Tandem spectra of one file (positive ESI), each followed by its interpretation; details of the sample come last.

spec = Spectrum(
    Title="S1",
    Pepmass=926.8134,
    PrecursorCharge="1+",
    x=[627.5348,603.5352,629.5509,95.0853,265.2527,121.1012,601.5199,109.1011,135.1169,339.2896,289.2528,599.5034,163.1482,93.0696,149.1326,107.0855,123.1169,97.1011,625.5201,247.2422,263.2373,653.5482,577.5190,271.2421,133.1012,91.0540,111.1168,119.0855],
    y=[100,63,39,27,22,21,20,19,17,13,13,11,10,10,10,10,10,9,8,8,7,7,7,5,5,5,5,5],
    ann=["C41H71O4+","C39H71O4+","C41H73O4+","C7H11+","C18H33O+","C9H13+","C39H69O4+","C8H13+","C10H15+","C21H39O3+","C20H33O+","C39H67O4+","C12H19+","C7H9+","C11H17+","C8H11+","C9H15+","C7H13+","C41H69O4+","C18H31+","C18H31O+","C43H73O4+","C37H69O4+","C20H31+","C10H13+","C7H7+","C8H15+","C9H11+"]
)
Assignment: triacylglycerol; TG 56:5; C59H104O6; [M+NH4]+. Eluted at 1665 s.

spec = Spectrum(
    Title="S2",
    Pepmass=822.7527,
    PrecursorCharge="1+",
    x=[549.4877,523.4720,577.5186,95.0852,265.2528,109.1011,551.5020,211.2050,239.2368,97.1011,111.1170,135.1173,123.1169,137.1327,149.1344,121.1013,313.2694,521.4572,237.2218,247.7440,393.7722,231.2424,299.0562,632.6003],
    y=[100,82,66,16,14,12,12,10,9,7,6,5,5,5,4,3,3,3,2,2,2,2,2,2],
    ann=["C35H65O4+","C33H63O4+","C37H69O4+","C7H11+","C18H33O+","C8H13+","C35H67O4+","C14H27O+","C16H31O+","C7H13+","C8H15+","C10H15+","C9H15+","C10H17+","","","","","","","","","",""]
)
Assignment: Level 3: TG 48:1 | C51H96O6 | [M+NH4]+. Only the total of carbons and double bonds is known. Eluted at 1653 s.

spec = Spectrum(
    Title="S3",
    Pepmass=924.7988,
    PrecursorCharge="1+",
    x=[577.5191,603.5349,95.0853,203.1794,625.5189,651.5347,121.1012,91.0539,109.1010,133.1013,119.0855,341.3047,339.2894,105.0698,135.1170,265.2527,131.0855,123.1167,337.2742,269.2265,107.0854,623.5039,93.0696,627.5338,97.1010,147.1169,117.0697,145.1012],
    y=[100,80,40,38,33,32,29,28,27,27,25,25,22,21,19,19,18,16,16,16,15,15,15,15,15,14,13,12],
    ann=["C37H69O4+","C39H71O4+","C7H11+","C15H23+","C41H69O4+","C43H71O4+","C9H13+","C7H7+","C8H13+","C10H13+","C9H11+","C21H41O3+","C21H39O3+","C8H9+","C10H15+","C18H33O+","C10H11+","C9H15+","C21H37O3+","C20H29+","C8H11+","C41H67O4+","C7H9+","C41H71O4+","C7H13+","C11H15+","C9H9+","C11H13+"]
)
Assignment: triacylglycerol; TG 56:6; C59H102O6; [M+NH4]+. Sum composition; the individual chains are not resolved. Eluted at 1659 s.

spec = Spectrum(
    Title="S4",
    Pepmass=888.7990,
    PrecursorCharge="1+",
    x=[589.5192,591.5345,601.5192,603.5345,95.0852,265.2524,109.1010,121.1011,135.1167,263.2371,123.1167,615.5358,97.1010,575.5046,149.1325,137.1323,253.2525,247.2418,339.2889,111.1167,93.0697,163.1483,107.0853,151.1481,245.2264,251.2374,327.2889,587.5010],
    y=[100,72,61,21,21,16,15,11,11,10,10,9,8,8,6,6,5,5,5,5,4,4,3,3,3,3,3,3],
    ann=["C38H69O4+","C38H71O4+","C39H69O4+","C39H71O4+","C7H11+","C18H33O+","C8H13+","C9H13+","C10H15+","C18H31O+","C9H15+","C40H71O4+","C7H13+","C37H67O4+","C11H17+","C10H17+","C17H33O+","C18H31+","C21H39O3+","C8H15+","","","","","","","",""]
)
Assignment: Lipid: TG 53:3 (C56H102O6, [M+NH4]+). Eluted at 1675 s.

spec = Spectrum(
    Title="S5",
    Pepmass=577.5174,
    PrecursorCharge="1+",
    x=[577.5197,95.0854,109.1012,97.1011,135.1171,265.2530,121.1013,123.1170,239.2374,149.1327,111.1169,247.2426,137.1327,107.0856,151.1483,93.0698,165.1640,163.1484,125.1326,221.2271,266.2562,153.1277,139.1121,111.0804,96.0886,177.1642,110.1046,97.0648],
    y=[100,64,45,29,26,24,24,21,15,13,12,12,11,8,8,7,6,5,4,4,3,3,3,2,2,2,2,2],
    ann=["C37H69O4+ (precursor)","C7H11+","C8H13+","C7H13+","C10H15+","C18H33O+","C9H13+","C9H15+","C16H31O+","C11H17+","C8H15+","C18H31+","C10H17+","C8H11+","C11H19+","C7H9+","C12H21+","C12H19+","C9H17+","C16H29+","","C10H17O+","C9H15O+","","","","",""]
)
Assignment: Ion formula C37H69O4+; adduct and structure open. Eluted at 1681 s.

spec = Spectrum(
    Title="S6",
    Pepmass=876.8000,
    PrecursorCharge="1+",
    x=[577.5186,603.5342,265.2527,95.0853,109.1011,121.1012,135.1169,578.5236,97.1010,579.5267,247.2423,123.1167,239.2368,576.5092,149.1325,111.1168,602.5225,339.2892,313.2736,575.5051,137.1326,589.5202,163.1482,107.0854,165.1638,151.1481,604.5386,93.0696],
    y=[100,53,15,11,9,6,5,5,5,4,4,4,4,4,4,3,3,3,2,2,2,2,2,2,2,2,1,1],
    ann=["C37H69O4+","C39H71O4+","C18H33O+","C7H11+","C8H13+","C9H13+","C10H15+","","C7H13+","","C18H31+","C9H15+","","","","","","","","","","","","","","","",""]
)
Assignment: [M+NH4]+ of TG 52:2, C55H102O6 (rule-based lipid annotation). Only the total of carbons and double bonds is known. Eluted at 1677 s.

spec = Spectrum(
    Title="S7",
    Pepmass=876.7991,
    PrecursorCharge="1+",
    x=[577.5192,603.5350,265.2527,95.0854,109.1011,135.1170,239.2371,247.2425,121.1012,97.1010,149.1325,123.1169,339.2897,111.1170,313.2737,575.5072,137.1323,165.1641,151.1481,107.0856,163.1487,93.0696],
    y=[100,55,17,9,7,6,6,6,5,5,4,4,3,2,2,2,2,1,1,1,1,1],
    ann=["C37H69O4+","C39H71O4+","C18H33O+","C7H11+","C8H13+","C10H15+","C16H31O+","C18H31+","C9H13+","C7H13+","","","","","","","","","","","",""]
)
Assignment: [M+NH4]+ of TG 52:2, C55H102O6 (rule-based lipid annotation). Eluted at 1685 s.

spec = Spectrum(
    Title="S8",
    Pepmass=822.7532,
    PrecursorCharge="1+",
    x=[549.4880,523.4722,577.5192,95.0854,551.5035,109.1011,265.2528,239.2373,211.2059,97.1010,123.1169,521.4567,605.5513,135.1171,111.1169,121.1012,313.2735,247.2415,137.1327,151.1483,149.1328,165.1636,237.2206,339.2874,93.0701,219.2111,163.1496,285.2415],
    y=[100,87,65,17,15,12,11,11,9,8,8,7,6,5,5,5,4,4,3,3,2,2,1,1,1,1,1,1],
    ann=["C35H65O4+","C33H63O4+","C37H69O4+","C7H11+","C35H67O4+","C8H13+","C18H33O+","C16H31O+","C14H27O+","C7H13+","C9H15+","C33H61O4+","C39H73O4+","C10H15+","C8H15+","C9H13+","","","","","","","","","","","",""]
)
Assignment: [M+NH4]+ of TG 48:1, C51H96O6 (rule-based lipid annotation). Eluted at 1663 s.

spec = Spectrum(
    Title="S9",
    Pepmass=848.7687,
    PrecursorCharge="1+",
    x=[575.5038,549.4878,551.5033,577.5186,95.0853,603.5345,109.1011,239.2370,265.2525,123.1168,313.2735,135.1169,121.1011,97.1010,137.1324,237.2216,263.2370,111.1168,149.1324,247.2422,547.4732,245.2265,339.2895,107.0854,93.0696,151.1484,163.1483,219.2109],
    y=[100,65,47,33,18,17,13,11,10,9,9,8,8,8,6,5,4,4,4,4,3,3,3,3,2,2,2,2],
    ann=["C37H67O4+","C35H65O4+","C35H67O4+","C37H69O4+","C7H11+","C39H71O4+","C8H13+","C16H31O+","C18H33O+","C9H15+","C19H37O3+","C10H15+","C9H13+","C7H13+","C10H17+","C16H29O+","C18H31O+","C8H15+","","","","","","","","","",""]
)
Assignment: [M+NH4]+ of TG 50:2, C53H98O6 (rule-based lipid annotation). Eluted at 1672 s.

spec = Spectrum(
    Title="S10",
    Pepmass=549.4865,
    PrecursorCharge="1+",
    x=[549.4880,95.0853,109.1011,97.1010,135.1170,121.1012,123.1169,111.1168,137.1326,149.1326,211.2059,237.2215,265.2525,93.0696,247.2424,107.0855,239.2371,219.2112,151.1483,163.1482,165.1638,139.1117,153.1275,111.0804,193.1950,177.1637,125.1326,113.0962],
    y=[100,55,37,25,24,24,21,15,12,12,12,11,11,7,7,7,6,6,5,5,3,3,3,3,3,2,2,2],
    ann=["C35H65O4+ (precursor)","C7H11+","C8H13+","C7H13+","C10H15+","C9H13+","C9H15+","C8H15+","C10H17+","C11H17+","C14H27O+","C16H29O+","C18H33O+","C7H9+","C18H31+","C8H11+","C16H31O+","C16H27+","C11H19+","C12H19+","C12H21+","C9H15O+","C10H17O+","C7H11O+","C14H25+","","",""]
)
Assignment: Ion formula C35H65O4+; adduct and structure open. Eluted at 1655 s.

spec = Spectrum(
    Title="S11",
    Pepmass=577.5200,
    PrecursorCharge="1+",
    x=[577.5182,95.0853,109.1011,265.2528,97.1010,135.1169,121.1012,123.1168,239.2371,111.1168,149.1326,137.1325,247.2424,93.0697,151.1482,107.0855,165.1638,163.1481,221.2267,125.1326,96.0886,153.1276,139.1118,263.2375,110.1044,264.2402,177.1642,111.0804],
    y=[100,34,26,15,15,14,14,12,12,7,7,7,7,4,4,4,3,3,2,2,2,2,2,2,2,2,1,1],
    ann=["C37H69O4+ (precursor)","C7H11+","C8H13+","C18H33O+","C7H13+","C10H15+","C9H13+","C9H15+","C16H31O+","C8H15+","C11H17+","C10H17+","C18H31+","C7H9+","C11H19+","C8H11+","C12H21+","C12H19+","C16H29+","C9H17+","","C10H17O+","C9H15O+","C18H31O+","","","C13H21+","C7H11O+"]
)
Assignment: Ion formula C37H69O4+; adduct and structure open. Eluted at 1657 s.

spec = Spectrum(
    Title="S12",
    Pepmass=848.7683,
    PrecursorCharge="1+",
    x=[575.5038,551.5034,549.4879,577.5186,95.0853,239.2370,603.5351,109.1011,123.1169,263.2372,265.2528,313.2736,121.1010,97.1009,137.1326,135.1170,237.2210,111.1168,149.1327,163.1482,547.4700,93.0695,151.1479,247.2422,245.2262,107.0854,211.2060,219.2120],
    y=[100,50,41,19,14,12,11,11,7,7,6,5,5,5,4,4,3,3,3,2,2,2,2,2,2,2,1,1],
    ann=["C37H67O4+","C35H67O4+","C35H65O4+","C37H69O4+","C7H11+","C16H31O+","C39H71O4+","C8H13+","C9H15+","C18H31O+","C18H33O+","C19H37O3+","C9H13+","C7H13+","C10H17+","C10H15+","","","","","","","","","","","",""]
)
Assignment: Level 3: TG 50:2 | C53H98O6 | [M+NH4]+. Only the total of carbons and double bonds is known. Eluted at 1662 s.

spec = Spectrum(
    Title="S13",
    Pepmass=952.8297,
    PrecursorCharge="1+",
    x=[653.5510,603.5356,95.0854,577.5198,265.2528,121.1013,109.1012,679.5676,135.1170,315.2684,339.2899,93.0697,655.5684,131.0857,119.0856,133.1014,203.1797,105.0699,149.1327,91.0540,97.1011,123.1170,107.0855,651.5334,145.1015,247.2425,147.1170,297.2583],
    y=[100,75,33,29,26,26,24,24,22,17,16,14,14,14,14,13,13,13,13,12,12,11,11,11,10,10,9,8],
    ann=["C43H73O4+","C39H71O4+","C7H11+","C37H69O4+","C18H33O+","C9H13+","C8H13+","C45H75O4+","C10H15+","C22H35O+","C21H39O3+","C7H9+","C43H75O4+","C10H11+","C9H11+","C10H13+","C15H23+","C8H9+","C11H17+","C7H7+","C7H13+","C9H15+","C8H11+","C43H71O4+","C11H13+","C18H31+","C11H15+","C22H33+"]
)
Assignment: triacylglycerol; TG 58:6; C61H106O6; [M+NH4]+. Sum composition; the individual chains are not resolved. Eluted at 1671 s.

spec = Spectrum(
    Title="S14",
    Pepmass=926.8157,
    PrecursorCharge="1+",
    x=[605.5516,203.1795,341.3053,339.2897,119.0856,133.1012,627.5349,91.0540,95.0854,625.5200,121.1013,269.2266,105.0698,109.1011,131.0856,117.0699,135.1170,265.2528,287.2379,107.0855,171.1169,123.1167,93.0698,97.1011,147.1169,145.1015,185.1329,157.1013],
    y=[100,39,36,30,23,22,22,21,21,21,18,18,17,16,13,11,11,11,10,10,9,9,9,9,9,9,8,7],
    ann=["C39H73O4+","C15H23+","C21H41O3+","C21H39O3+","C9H11+","C10H13+","C41H71O4+","C7H7+","C7H11+","C41H69O4+","C9H13+","C20H29+","C8H9+","C8H13+","C10H11+","C9H9+","C10H15+","C18H33O+","C20H31O+","C8H11+","C13H15+","C9H15+","C7H9+","C7H13+","C11H15+","C11H13+","C14H17+","C12H13+"]
)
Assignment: triacylglycerol; TG 56:5; C59H104O6; [M+NH4]+. Eluted at 1686 s.

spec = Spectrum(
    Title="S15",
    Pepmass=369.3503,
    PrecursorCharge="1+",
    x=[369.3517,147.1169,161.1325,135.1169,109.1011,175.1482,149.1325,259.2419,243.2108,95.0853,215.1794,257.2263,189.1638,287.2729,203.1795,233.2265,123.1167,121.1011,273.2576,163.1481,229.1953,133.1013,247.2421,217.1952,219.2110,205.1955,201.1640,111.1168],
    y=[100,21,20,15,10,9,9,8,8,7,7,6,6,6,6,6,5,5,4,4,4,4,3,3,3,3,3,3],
    ann=["C27H45+ (precursor)","C11H15+","C12H17+","C10H15+","C8H13+","C13H19+","C11H17+","C19H31+","C18H27+","C7H11+","C16H23+","C19H29+","C14H21+","C21H35+","C15H23+","C17H29+","C9H15+","C9H13+","C20H33+","C12H19+","C17H25+","C10H13+","C18H31+","C16H25+","C16H27+","C15H25+","C15H21+","C8H15+"]
)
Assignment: Ion formula C27H45+; adduct and structure open. Eluted at 1676 s.

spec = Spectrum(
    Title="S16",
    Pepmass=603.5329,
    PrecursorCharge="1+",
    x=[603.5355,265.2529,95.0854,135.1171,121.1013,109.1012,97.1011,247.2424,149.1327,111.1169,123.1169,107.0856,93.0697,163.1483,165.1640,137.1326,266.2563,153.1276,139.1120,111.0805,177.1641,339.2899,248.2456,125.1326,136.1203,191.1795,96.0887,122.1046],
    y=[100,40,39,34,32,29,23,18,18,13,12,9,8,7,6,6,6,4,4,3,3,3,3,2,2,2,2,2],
    ann=["C39H71O4+ (precursor)","C18H33O+","C7H11+","C10H15+","C9H13+","C8H13+","C7H13+","C18H31+","C11H17+","C8H15+","C9H15+","C8H11+","C7H9+","C12H19+","C12H21+","C10H17+","","C10H17O+","C9H15O+","C7H11O+","C13H21+","C21H39O3+","","C9H17+","","C14H23+","",""]
)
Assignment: Ion formula C39H71O4+; adduct and structure open. Likely class: Glycerolipids. Eluted at 1682 s.

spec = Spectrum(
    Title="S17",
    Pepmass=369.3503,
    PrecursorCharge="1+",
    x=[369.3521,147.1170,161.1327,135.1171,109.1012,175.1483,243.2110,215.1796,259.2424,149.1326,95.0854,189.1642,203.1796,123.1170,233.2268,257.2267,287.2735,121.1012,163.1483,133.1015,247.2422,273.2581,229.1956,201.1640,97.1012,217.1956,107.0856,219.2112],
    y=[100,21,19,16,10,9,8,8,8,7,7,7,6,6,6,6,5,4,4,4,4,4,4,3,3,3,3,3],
    ann=["C27H45+ (precursor)","C11H15+","C12H17+","C10H15+","C8H13+","C13H19+","C18H27+","C16H23+","C19H31+","C11H17+","C7H11+","C14H21+","C15H23+","C9H15+","C17H29+","C19H29+","C21H35+","C9H13+","C12H19+","C10H13+","C18H31+","C20H33+","C17H25+","C15H21+","C7H13+","C16H25+","C8H11+","C16H27+"]
)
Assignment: Ion formula C27H45+; adduct and structure open. Eluted at 1686 s.

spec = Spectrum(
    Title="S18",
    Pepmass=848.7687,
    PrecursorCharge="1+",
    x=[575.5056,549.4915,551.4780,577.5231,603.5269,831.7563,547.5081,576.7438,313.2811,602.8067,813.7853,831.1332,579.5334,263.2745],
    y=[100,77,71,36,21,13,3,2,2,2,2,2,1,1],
    ann=["C37H67O4+","","","","","","","","","","","","",""]
)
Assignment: Lipid: TG 50:2 (C53H98O6, [M+NH4]+). Sum composition; the individual chains are not resolved. Eluted at 1673 s.

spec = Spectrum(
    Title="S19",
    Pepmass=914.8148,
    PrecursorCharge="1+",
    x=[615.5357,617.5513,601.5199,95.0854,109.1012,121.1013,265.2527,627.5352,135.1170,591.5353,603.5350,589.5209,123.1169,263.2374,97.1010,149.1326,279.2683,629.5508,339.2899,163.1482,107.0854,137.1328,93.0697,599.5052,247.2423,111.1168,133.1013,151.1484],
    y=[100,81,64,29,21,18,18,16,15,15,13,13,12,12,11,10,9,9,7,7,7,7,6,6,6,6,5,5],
    ann=["C40H71O4+","C40H73O4+","C39H69O4+","C7H11+","C8H13+","C9H13+","C18H33O+","C41H71O4+","C10H15+","C38H71O4+","C39H71O4+","C38H69O4+","C9H15+","C18H31O+","C7H13+","C11H17+","C19H35O+","C41H73O4+","C21H39O3+","C12H19+","C8H11+","C10H17+","C7H9+","C39H67O4+","C18H31+","C8H15+","C10H13+","C11H19+"]
)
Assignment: Level 3: TG 55:4 | C58H104O6 | [M+NH4]+. Only the total of carbons and double bonds is known. Eluted at 1674 s.

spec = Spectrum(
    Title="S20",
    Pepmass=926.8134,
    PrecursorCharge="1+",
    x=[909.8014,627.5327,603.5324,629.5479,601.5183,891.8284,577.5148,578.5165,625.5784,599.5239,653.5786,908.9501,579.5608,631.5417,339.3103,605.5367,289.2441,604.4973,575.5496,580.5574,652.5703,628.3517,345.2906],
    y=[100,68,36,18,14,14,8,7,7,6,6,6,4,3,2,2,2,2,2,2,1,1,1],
    ann=["","C41H71O4+","C39H71O4+","C41H73O4+","C39H69O4+","","","C36H68NO4+","C39H77O5+","C36H71O6+","","","","","","","","","","","","",""]
)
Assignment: [M+NH4]+ of TG 56:5, C59H104O6 (rule-based lipid annotation). Eluted at 1665 s.

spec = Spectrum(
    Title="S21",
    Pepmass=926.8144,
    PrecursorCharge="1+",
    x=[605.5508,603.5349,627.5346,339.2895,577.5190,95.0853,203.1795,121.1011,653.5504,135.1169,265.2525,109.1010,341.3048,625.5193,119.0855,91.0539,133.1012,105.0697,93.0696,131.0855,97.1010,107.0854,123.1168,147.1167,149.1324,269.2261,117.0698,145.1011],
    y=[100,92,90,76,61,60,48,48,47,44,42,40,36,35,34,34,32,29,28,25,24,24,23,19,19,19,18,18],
    ann=["C39H73O4+","C39H71O4+","C41H71O4+","C21H39O3+","C37H69O4+","C7H11+","C15H23+","C9H13+","C43H73O4+","C10H15+","C18H33O+","C8H13+","C21H41O3+","C41H69O4+","C9H11+","C7H7+","C10H13+","C8H9+","C7H9+","C10H11+","C7H13+","C8H11+","C9H15+","C11H15+","C11H17+","C20H29+","C9H9+","C11H13+"]
)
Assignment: Lipid: TG 56:5 (C59H104O6, [M+NH4]+). Eluted at 1676 s.

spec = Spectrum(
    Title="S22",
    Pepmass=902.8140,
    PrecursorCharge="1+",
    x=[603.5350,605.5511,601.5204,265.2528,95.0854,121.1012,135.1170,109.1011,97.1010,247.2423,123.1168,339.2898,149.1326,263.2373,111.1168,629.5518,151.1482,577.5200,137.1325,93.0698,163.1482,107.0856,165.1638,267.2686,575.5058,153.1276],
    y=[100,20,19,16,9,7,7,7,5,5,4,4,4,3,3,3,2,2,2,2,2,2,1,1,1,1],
    ann=["C39H71O4+","C39H73O4+","C39H69O4+","C18H33O+","C7H11+","C9H13+","C10H15+","C8H13+","C7H13+","C18H31+","C9H15+","C21H39O3+","","","","","","","","","","","","","",""]
)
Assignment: [M+NH4]+ of TG 54:3, C57H104O6 (rule-based lipid annotation). Eluted at 1687 s.

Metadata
Source: Homo sapiens
Mass spectrometer: LTQ Velos ETD
Material: blood plasma
Clinical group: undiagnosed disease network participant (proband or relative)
Method: LC-MS/MS lipidomics, positive mode
Dataset: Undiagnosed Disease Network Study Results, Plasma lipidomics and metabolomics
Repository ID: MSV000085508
